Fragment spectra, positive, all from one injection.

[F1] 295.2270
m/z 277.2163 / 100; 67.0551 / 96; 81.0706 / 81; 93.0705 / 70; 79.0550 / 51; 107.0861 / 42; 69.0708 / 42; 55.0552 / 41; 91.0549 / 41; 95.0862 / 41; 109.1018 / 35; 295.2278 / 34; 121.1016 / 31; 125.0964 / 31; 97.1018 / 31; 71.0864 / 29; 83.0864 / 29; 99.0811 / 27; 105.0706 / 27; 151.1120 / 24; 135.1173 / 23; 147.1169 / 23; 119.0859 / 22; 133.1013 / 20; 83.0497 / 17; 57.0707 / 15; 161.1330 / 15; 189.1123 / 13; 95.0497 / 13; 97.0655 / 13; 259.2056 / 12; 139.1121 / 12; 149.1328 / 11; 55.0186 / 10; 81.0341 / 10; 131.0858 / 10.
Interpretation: Ion formula C18H31O3+; adduct and structure open. Confidence 1.00. Energy setting: 27.5.
Peak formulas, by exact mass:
55.0186 C3H3O+
55.0552 C4H7+
57.0707 C4H9+
67.0551 C5H7+
69.0708 C5H9+
71.0864 C5H11+
79.0550 C6H7+
81.0341 C5H5O+
81.0706 C6H9+
83.0497 C5H7O+
83.0864 C6H11+
91.0549 C7H7+
93.0705 C7H9+
95.0497 C6H7O+
95.0862 C7H11+
97.0655 C6H9O+
97.1018 C7H13+
99.0811 C6H11O+
105.0706 C8H9+
107.0861 C8H11+
109.1018 C8H13+
119.0859 C9H11+
121.1016 C9H13+
125.0964 C8H13O+
131.0858 C10H11+
133.1013 C10H13+
135.1173 C10H15+
139.1121 C9H15O+
147.1169 C11H15+
149.1328 C11H17+
151.1120 C10H15O+
161.1330 C12H17+
259.2056 C18H27O+
277.2163 C18H29O2+
295.2278 precursor

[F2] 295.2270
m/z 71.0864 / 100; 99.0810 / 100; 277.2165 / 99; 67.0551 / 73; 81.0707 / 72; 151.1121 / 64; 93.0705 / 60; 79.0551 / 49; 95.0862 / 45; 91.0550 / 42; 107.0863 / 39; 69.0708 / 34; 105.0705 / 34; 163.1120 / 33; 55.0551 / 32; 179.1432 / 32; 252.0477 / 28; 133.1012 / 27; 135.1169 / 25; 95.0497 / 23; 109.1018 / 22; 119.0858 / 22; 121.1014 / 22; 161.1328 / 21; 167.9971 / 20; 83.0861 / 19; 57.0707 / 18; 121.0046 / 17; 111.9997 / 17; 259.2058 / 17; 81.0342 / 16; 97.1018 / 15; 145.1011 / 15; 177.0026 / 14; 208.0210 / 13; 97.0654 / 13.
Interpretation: Ion formula C18H31O3+; adduct and structure open. Confidence 1.00. Energy setting: 27.5.
Peak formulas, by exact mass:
55.0551 C4H7+
57.0707 C4H9+
67.0551 C5H7+
69.0708 C5H9+
71.0864 C5H11+
79.0551 C6H7+
81.0342 C5H5O+
81.0707 C6H9+
83.0861 C6H11+
91.0550 C7H7+
93.0705 C7H9+
95.0497 C6H7O+
95.0862 C7H11+
97.0654 C6H9O+
97.1018 C7H13+
99.0810 C6H11O+
105.0705 C8H9+
107.0863 C8H11+
109.1018 C8H13+
119.0858 C9H11+
121.1014 C9H13+
133.1012 C10H13+
135.1169 C10H15+
145.1011 C11H13+
151.1121 C10H15O+
161.1328 C12H17+
163.1120 C11H15O+
179.1432 C12H19O+
259.2058 C18H27O+
277.2165 C18H29O2+

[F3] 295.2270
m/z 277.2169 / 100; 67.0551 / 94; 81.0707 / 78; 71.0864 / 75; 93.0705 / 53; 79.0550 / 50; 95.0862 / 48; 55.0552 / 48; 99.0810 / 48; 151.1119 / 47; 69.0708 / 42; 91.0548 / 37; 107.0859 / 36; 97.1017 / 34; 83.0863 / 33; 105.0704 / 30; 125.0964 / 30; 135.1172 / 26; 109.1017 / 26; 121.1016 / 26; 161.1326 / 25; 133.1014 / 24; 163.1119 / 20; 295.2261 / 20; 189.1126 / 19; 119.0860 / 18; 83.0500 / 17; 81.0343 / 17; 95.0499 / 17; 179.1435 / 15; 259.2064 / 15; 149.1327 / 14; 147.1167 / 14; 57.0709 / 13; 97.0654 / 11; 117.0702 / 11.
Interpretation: Ion formula C18H31O3+; adduct and structure open. Confidence 1.00. Energy setting: 27.5.
Peak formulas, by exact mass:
55.0552 C4H7+
57.0709 C4H9+
67.0551 C5H7+
69.0708 C5H9+
71.0864 C5H11+
79.0550 C6H7+
81.0343 C5H5O+
81.0707 C6H9+
83.0500 C5H7O+
83.0863 C6H11+
91.0548 C7H7+
93.0705 C7H9+
95.0499 C6H7O+
95.0862 C7H11+
97.0654 C6H9O+
97.1017 C7H13+
99.0810 C6H11O+
105.0704 C8H9+
107.0859 C8H11+
109.1017 C8H13+
117.0702 C9H9+
119.0860 C9H11+
121.1016 C9H13+
125.0964 C8H13O+
133.1014 C10H13+
135.1172 C10H15+
147.1167 C11H15+
149.1327 C11H17+
151.1119 C10H15O+
161.1326 C12H17+
163.1119 C11H15O+
179.1435 C12H19O+
259.2064 C18H27O+
277.2169 C18H29O2+
295.2261 precursor

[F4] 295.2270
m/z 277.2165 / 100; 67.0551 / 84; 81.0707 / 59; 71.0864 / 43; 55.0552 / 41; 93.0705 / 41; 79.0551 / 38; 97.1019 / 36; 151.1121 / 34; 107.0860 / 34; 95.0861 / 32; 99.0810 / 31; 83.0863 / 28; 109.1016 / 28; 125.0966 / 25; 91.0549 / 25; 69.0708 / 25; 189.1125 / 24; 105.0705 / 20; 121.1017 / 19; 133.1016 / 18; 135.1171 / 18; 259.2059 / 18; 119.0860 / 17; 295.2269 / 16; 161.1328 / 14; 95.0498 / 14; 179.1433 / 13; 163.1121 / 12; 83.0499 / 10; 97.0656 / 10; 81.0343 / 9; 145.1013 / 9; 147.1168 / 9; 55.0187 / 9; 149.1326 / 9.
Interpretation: Ion formula C18H31O3+; adduct and structure open. Confidence 1.00. Energy setting: 27.5.
Peak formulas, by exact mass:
55.0187 C3H3O+
55.0552 C4H7+
67.0551 C5H7+
69.0708 C5H9+
71.0864 C5H11+
79.0551 C6H7+
81.0343 C5H5O+
81.0707 C6H9+
83.0499 C5H7O+
83.0863 C6H11+
91.0549 C7H7+
93.0705 C7H9+
95.0498 C6H7O+
95.0861 C7H11+
97.0656 C6H9O+
97.1019 C7H13+
99.0810 C6H11O+
105.0705 C8H9+
107.0860 C8H11+
109.1016 C8H13+
119.0860 C9H11+
121.1017 C9H13+
125.0966 C8H13O+
133.1016 C10H13+
135.1171 C10H15+
145.1013 C11H13+
147.1168 C11H15+
149.1326 C11H17+
151.1121 C10H15O+
161.1328 C12H17+
163.1121 C11H15O+
179.1433 C12H19O+
259.2059 C18H27O+
277.2165 C18H29O2+
295.2269 precursor

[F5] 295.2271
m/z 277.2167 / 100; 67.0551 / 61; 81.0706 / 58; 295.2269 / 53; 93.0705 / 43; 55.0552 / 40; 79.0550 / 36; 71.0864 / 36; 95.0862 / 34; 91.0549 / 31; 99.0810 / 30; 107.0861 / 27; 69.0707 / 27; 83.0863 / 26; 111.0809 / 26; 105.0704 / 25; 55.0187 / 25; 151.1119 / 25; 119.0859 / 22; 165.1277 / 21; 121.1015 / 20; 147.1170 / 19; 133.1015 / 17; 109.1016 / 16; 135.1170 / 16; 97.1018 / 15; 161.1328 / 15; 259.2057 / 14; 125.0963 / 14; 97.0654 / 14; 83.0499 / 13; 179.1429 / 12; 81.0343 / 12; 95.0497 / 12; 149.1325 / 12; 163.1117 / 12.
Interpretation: Ion formula C18H31O3+; adduct and structure open. Confidence 1.00. Energy setting: 27.5.
Peak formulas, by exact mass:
55.0187 C3H3O+
55.0552 C4H7+
67.0551 C5H7+
69.0707 C5H9+
71.0864 C5H11+
79.0550 C6H7+
81.0343 C5H5O+
81.0706 C6H9+
83.0499 C5H7O+
83.0863 C6H11+
91.0549 C7H7+
93.0705 C7H9+
95.0497 C6H7O+
95.0862 C7H11+
97.0654 C6H9O+
97.1018 C7H13+
99.0810 C6H11O+
105.0704 C8H9+
107.0861 C8H11+
109.1016 C8H13+
111.0809 C7H11O+
119.0859 C9H11+
121.1015 C9H13+
125.0963 C8H13O+
133.1015 C10H13+
135.1170 C10H15+
147.1170 C11H15+
149.1325 C11H17+
151.1119 C10H15O+
161.1328 C12H17+
163.1117 C11H15O+
165.1277 C11H17O+
179.1429 C12H19O+
259.2057 C18H27O+
277.2167 C18H29O2+
295.2269 precursor

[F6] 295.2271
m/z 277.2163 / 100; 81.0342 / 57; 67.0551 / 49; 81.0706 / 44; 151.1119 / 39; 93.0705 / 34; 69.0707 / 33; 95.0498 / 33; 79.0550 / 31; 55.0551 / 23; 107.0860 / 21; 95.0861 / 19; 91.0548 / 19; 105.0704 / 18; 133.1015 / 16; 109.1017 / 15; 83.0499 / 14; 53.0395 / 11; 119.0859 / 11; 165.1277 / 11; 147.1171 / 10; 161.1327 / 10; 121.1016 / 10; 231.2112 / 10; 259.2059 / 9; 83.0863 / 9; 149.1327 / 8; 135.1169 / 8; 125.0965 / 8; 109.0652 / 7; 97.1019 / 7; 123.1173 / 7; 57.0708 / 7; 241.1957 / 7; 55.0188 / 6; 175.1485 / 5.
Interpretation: Ion formula C18H31O3+; adduct and structure open. Confidence 1.00. Energy setting: 27.5.
Peak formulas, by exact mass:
53.0395 C4H5+
55.0188 C3H3O+
55.0551 C4H7+
57.0708 C4H9+
67.0551 C5H7+
69.0707 C5H9+
79.0550 C6H7+
81.0342 C5H5O+
81.0706 C6H9+
83.0499 C5H7O+
83.0863 C6H11+
91.0548 C7H7+
93.0705 C7H9+
95.0498 C6H7O+
95.0861 C7H11+
97.1019 C7H13+
105.0704 C8H9+
107.0860 C8H11+
109.0652 C7H9O+
109.1017 C8H13+
119.0859 C9H11+
121.1016 C9H13+
123.1173 C9H15+
125.0965 C8H13O+
133.1015 C10H13+
135.1169 C10H15+
147.1171 C11H15+
149.1327 C11H17+
151.1119 C10H15O+
161.1327 C12H17+
165.1277 C11H17O+
175.1485 C13H19+
231.2112 C17H27+
241.1957 C18H25+
259.2059 C18H27O+
277.2163 C18H29O2+

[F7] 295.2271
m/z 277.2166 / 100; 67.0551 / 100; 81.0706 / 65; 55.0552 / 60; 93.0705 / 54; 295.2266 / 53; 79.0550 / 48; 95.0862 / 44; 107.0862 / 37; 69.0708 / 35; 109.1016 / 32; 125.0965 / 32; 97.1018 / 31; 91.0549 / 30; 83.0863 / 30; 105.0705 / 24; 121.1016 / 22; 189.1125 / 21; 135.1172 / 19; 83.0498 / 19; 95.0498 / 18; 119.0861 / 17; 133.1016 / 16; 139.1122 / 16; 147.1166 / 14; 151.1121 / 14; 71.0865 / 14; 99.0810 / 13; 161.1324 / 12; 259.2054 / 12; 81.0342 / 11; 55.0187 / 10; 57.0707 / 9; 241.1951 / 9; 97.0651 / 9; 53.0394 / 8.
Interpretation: Ion formula C18H31O3+; adduct and structure open. Confidence 1.00. Energy setting: 27.5.
Peak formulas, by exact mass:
53.0394 C4H5+
55.0187 C3H3O+
55.0552 C4H7+
57.0707 C4H9+
67.0551 C5H7+
69.0708 C5H9+
71.0865 C5H11+
79.0550 C6H7+
81.0342 C5H5O+
81.0706 C6H9+
83.0498 C5H7O+
83.0863 C6H11+
91.0549 C7H7+
93.0705 C7H9+
95.0498 C6H7O+
95.0862 C7H11+
97.0651 C6H9O+
97.1018 C7H13+
99.0810 C6H11O+
105.0705 C8H9+
107.0862 C8H11+
109.1016 C8H13+
119.0861 C9H11+
121.1016 C9H13+
125.0965 C8H13O+
133.1016 C10H13+
135.1172 C10H15+
139.1122 C9H15O+
147.1166 C11H15+
151.1121 C10H15O+
161.1324 C12H17+
241.1951 C18H25+
259.2054 C18H27O+
277.2166 C18H29O2+
295.2266 precursor

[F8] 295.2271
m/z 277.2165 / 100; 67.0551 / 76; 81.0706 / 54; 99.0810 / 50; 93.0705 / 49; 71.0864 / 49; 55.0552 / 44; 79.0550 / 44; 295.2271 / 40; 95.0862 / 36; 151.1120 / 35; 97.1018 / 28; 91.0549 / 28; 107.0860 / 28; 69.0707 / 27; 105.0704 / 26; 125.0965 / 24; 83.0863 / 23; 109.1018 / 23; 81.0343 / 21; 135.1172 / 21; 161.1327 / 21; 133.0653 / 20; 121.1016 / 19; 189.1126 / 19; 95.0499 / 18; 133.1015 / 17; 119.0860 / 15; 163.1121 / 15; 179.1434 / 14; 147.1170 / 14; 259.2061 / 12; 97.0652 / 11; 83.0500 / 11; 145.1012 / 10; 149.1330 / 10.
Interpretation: Ion C18H31O3+, likely [M+H]+ of C18H30O3; structure open. Class: Fatty Acyls. Confidence 0.84. Energy setting: 27.5.
Peak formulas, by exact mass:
55.0552 C4H7+
67.0551 C5H7+
69.0707 C5H9+
71.0864 C5H11+
79.0550 C6H7+
81.0343 C5H5O+
81.0706 C6H9+
83.0500 C5H7O+
83.0863 C6H11+
91.0549 C7H7+
93.0705 C7H9+
95.0499 C6H7O+
95.0862 C7H11+
97.0652 C6H9O+
97.1018 C7H13+
99.0810 C6H11O+
105.0704 C8H9+
107.0860 C8H11+
109.1018 C8H13+
119.0860 C9H11+
121.1016 C9H13+
125.0965 C8H13O+
133.0653 C9H9O+
133.1015 C10H13+
135.1172 C10H15+
145.1012 C11H13+
147.1170 C11H15+
149.1330 C11H17+
151.1120 C10H15O+
161.1327 C12H17+
163.1121 C11H15O+
179.1434 C12H19O+
259.2061 C18H27O+
277.2165 C18H29O2+
295.2271 precursor

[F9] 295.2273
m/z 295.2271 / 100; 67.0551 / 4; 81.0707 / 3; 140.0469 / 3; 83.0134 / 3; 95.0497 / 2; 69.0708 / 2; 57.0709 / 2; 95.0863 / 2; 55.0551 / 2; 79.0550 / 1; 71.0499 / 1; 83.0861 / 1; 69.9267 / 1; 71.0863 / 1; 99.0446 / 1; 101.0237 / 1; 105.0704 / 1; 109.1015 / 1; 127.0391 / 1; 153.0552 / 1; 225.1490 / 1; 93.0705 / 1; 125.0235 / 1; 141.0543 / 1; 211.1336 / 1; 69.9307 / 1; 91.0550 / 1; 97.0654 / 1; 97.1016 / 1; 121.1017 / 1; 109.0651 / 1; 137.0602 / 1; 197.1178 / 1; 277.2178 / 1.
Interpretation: Ion C18H31O3+, likely [M+H]+ of C18H30O3; structure open. Confidence 0.97. Energy setting: 27.5.
Chance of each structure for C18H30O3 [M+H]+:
8% CCCCCCCCCCCCc1cc(OC)cc(=O)o1 (in silico)
4% 4-hydroxy-6-(11-methyldodecyl)-pyran-2-one, CC(C)CCCCCCCCCCc1cc(O)cc(=O)o1
88% none of these
Peak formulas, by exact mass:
55.0551 C4H7+
57.0709 C4H9+
67.0551 C5H7+
69.0708 C5H9+
71.0499 C4H7O+
71.0863 C5H11+
79.0550 C6H7+
81.0707 C6H9+
83.0134 C4H3O2+
83.0861 C6H11+
91.0550 C7H7+
93.0705 C7H9+
95.0497 C6H7O+
95.0863 C7H11+
97.0654 C6H9O+
97.1016 C7H13+
99.0446 C5H7O2+
101.0237 C4H5O3+
105.0704 C8H9+
109.0651 C7H9O+
109.1015 C8H13+
121.1017 C9H13+
125.0235 C6H5O3+
127.0391 C6H7O3+
137.0602 C8H9O2+
140.0469 C7H8O3+•
141.0543 C7H9O3+
153.0552 C8H9O3+
197.1178 C11H17O3+
211.1336 C12H19O3+
225.1490 C13H21O3+
277.2178 C18H29O2+
295.2271 precursor

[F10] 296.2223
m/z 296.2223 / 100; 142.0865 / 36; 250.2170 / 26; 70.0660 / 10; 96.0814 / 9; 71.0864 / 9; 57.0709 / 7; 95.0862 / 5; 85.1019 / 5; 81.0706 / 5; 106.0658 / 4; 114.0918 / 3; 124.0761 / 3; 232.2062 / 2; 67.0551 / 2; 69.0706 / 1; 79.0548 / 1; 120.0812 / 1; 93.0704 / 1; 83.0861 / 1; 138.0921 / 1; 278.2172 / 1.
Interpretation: Ion C17H30NO3+, likely [M+H]+ of C17H29NO3; structure open. Confidence 0.75. Energy setting: 27.5.
Peak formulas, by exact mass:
57.0709 C4H9+
67.0551 C5H7+
69.0706 C5H9+
70.0660 C4H8N+
71.0864 C5H11+
81.0706 C6H9+
85.1019 C6H13+
95.0862 C7H11+
96.0814 C6H10N+
106.0658 C7H8N+
114.0918 C6H12NO+
124.0761 C7H10NO+
142.0865 C7H12NO2+
232.2062 C16H26N+
250.2170 C16H28NO+
296.2223 precursor

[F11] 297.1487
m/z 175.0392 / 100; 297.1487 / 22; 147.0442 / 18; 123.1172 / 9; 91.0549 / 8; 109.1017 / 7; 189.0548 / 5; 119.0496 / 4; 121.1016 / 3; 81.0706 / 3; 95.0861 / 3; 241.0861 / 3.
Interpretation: Ion formula C19H21O3+; adduct and structure open. Confidence 1.00. Energy setting: 27.5.
Peak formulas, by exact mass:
91.0549 C7H7+
109.1017 C8H13+
119.0496 C8H7O+
123.1172 C9H15+
147.0442 C9H7O2+
175.0392 C10H7O3+
189.0548 C11H9O3+
297.1487 precursor

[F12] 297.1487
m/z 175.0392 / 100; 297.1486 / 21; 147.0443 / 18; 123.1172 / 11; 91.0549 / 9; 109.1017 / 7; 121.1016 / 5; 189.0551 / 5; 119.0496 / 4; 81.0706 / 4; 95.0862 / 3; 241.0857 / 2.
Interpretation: Ion formula C19H21O3+; adduct and structure open. Confidence 1.00. Energy setting: 27.5.
Peak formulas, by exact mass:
91.0549 C7H7+
109.1017 C8H13+
121.1016 C9H13+
123.1172 C9H15+
147.0443 C9H7O2+
175.0392 C10H7O3+
189.0551 C11H9O3+
297.1486 precursor

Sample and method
Organism listed for the study: Zanthoxylum armatum
Mass spectrometer: Q Exactive
Dataset: Reference metabolome of Zanthoxylum armatum, several tissues, redundant spectra removed
